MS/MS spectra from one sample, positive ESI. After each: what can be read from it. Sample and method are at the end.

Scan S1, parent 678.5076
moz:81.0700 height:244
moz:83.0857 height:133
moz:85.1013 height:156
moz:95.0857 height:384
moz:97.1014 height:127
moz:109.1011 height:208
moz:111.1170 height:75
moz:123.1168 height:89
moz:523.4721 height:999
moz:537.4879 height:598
PE 31:0, C36H72NO8P, [M+H]+; phosphatidylethanolamine by its class-specific fragments. Retention 4.8 min.
Fragment ions: 81.0700 C6H9+ | 83.0857 C6H11+ | 85.1013 C6H13+ | 95.0857 C7H11+ | 97.1014 C7H13+ | 109.1011 C8H13+ | 111.1170 C8H15+ | 123.1168 C9H15+ | 523.4721 C33H63O4+ loss of C3H10NO4P | 537.4879 C34H65O4+ loss of C2H8NO4P

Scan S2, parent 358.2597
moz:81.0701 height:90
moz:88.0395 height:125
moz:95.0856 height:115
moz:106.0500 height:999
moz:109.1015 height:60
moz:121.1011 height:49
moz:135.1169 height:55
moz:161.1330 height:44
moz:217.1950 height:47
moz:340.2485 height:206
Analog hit: FA 17:1 amide of serine | [M+H]+ | delta +1.9793 | +O -CH2. 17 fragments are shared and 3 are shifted. Ion C19H36NO5+, neutral C19H35NO5. Treat the relationship as a lead only. Retention 4.2 min.
Fragment ions: 81.0701 C6H9+ | 88.0395 C3H6NO2+ | 95.0856 C7H11+ | 106.0500 C3H8NO3+ | 109.1015 C8H13+ | 121.1011 C9H13+ | 135.1169 C10H15+ | 340.2485 C19H34NO4+ loss of H2O

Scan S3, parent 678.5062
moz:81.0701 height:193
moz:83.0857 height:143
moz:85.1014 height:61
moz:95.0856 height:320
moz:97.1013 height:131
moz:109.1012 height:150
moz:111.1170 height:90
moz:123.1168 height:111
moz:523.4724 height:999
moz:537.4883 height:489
Lipid: PE 31:0 (C36H72NO8P, [M+H]+). Only the total of carbons and double bonds is known. Retention 4.9 min.
Fragment ions: 81.0701 C6H9+ | 83.0857 C6H11+ | 85.1014 C6H13+ | 95.0856 C7H11+ | 97.1013 C7H13+ | 109.1012 C8H13+ | 111.1170 C8H15+ | 123.1168 C9H15+ | 523.4724 C33H63O4+ loss of C3H10NO4P | 537.4883 C34H65O4+ loss of C2H8NO4P

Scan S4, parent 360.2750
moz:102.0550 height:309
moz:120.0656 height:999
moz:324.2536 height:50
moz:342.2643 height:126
Likely formula C19H37NO5 ([M+H]+, ion C19H38NO5+). Class: Carboxylic acids and derivatives. Retention 4.3 min.
Chance of each structure for C19H37NO5 [M+H]+: CC(O)C(NC(=O)CCCCCCCCCCCCCCO)C(=O)O (in silico), p=0.09 | CCCCCCCCCCCCC(O)CC(=O)NC(C(=O)O)C(C)O (in silico), p=0.05 | 4-hydroxy-2-(3-hydroxypentadecanoylamino)butanoic acid, CCCCCCCCCCCCC(O)CC(=O)NC(CCO)C(=O)O (in silico), p=0.03 | other, p=0.83
Fragment ions: 102.0550 C4H8NO2+ | 120.0656 C4H10NO3+ | 324.2536 C19H34NO3+ loss of 2 H2O | 342.2643 C19H36NO4+ loss of H2O

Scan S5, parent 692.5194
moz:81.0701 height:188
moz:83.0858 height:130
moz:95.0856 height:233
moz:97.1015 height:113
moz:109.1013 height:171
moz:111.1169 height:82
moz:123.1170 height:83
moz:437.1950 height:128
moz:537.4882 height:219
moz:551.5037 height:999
phosphatidylethanolamine; PE 32:0; C37H74NO8P; [M+H]+. Retention 4.8 min.
Fragment ions: 81.0701 C6H9+ | 83.0858 C6H11+ | 95.0856 C7H11+ | 97.1015 C7H13+ | 109.1013 C8H13+ | 111.1169 C8H15+ | 123.1170 C9H15+ | 537.4882 C34H65O4+ loss of C3H10NO4P | 551.5037 C35H67O4+ loss of C2H8NO4P

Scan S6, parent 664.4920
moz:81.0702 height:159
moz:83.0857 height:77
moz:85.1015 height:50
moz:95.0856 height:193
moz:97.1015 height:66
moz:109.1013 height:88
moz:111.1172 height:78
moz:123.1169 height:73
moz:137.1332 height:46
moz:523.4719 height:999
phosphatidylethanolamine; PE 30:0; C35H70NO8P; [M+H]+. Retention 4.8 min.
Fragment ions: 81.0702 C6H9+ | 83.0857 C6H11+ | 85.1015 C6H13+ | 95.0856 C7H11+ | 97.1015 C7H13+ | 109.1013 C8H13+ | 111.1172 C8H15+ | 123.1169 C9H15+ | 137.1332 C10H17+ | 523.4719 C33H63O4+ loss of C2H8NO4P

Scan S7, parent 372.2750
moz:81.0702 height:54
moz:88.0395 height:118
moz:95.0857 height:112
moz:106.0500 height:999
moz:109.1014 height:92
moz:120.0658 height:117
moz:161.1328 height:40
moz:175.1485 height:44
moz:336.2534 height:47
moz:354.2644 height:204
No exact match. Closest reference: FA 17:1 amide of serine ([M+H]+ 356.2795), shifted by +15.9949 (+O). (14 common, 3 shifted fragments) Likely C20H37NO5, observed as [M+H]+. Most simply an extra oxygen (hydroxylated or oxidized form), position undetermined. The scaffold is a hypothesis. Retention 4.5 min.
Fragment ions: 81.0702 C6H9+ | 88.0395 C3H6NO2+ | 95.0857 C7H11+ | 106.0500 C3H8NO3+ | 109.1014 C8H13+ | 354.2644 C20H36NO4+ loss of H2O

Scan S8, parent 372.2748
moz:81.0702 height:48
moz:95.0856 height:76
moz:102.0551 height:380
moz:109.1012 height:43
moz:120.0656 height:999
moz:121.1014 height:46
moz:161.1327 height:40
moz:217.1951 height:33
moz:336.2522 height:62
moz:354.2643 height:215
Likely formula C20H37NO5 ([M+H]+, ion C20H38NO5+). Class: Carboxylic acids and derivatives. Retention 4.4 min.
Chance of each structure for C20H37NO5 [M+H]+: CCCCCCCCC(=O)CCCCCCC(=O)NC(C(=O)O)C(C)O (in silico), p=0.05 | other, p=0.95
Fragment ions: 81.0702 C6H9+ | 95.0856 C7H11+ | 102.0551 C4H8NO2+ | 109.1012 C8H13+ | 120.0656 C4H10NO3+ | 121.1014 C9H13+ | 161.1327 C12H17+ | 336.2522 C20H34NO3+ loss of 2 H2O | 354.2643 C20H36NO4+ loss of H2O

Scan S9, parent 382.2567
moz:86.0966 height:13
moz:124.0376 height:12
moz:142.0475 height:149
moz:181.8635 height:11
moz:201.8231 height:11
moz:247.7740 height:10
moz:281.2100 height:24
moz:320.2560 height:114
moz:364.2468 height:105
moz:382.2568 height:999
Likely formula C19H37NO5 ([M+Na]+, ion C19H37NNaO5+). Class: Carboxylic acids and derivatives. Retention 4.3 min.
Chance of each structure for C19H37NO5 [M+Na]+: CCCCCCCCCCCCC(O)CC(=O)NC(C(=O)O)C(C)O (in silico), p=0.14 | other, p=0.86
Fragment ions: 86.0966 C5H12N+ | 124.0376 C4H7NNaO2+ | 142.0475 C4H9NNaO3+ | 320.2560 C18H35NNaO2+ loss of CH2O3 | 364.2468 C19H35NNaO4+ loss of H2O | 382.2568 C19H37NNaO5+ precursor

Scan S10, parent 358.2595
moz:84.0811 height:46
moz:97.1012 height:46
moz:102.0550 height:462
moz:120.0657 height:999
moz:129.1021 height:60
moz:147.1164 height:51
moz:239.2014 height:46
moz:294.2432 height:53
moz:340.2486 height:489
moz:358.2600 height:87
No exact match. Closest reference: Thr-C15:0, CCCCCCCCCCCCCCC(=O)NC(C(=O)O)C(C)O ([M+H]+ 344.2795), shifted by +13.9793 (+O -H2). (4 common, 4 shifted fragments) So [M+H]+ of C19H35NO5. Most simply CH2 oxidized to a carbonyl, position undetermined. Treat the relationship as a lead only. Retention 4.4 min.
Fragment ions: 97.1012 C7H13+ | 102.0550 C4H8NO2+ | 120.0657 C4H10NO3+ | 239.2014 C15H27O2+ loss of C4H9NO3 | 294.2432 C18H32NO2+ loss of CH2O2 + H2O | 340.2486 C19H34NO4+ loss of H2O | 358.2600 C19H36NO5+ precursor

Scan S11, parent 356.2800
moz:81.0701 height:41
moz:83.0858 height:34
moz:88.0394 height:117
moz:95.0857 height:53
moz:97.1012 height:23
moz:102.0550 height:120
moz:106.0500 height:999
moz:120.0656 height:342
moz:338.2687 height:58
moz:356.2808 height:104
Lipid FA 17:1 amide of serine (C20H37NO4, [M+H]+); chains and positions are not fixed. Retention 4.6 min.
Fragment ions: 81.0701 C6H9+ | 88.0394 C3H6NO2+ | 95.0857 C7H11+ | 102.0550 C4H8NO2+ | 106.0500 C3H8NO3+ | 120.0656 C4H10NO3+ | 338.2687 C20H36NO3+ loss of H2O | 356.2808 C20H38NO4+ precursor

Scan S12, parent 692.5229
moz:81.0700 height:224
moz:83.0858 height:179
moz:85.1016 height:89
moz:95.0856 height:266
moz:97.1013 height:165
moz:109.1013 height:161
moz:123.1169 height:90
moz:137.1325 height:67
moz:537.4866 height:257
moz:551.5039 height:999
[M+H]+ of PE 32:0, C37H74NO8P (rule-based lipid annotation). Retention 4.8 min.
Fragment ions: 81.0700 C6H9+ | 83.0858 C6H11+ | 85.1016 C6H13+ | 95.0856 C7H11+ | 97.1013 C7H13+ | 109.1013 C8H13+ | 123.1169 C9H15+ | 137.1325 C10H17+ | 537.4866 C34H65O4+ loss of C3H10NO4P | 551.5039 C35H67O4+ loss of C2H8NO4P

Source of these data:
Organism: Bacillus subtilis
Instrument: Q Exactive
Project: Bacillus-Fungus interaction IV
Accession: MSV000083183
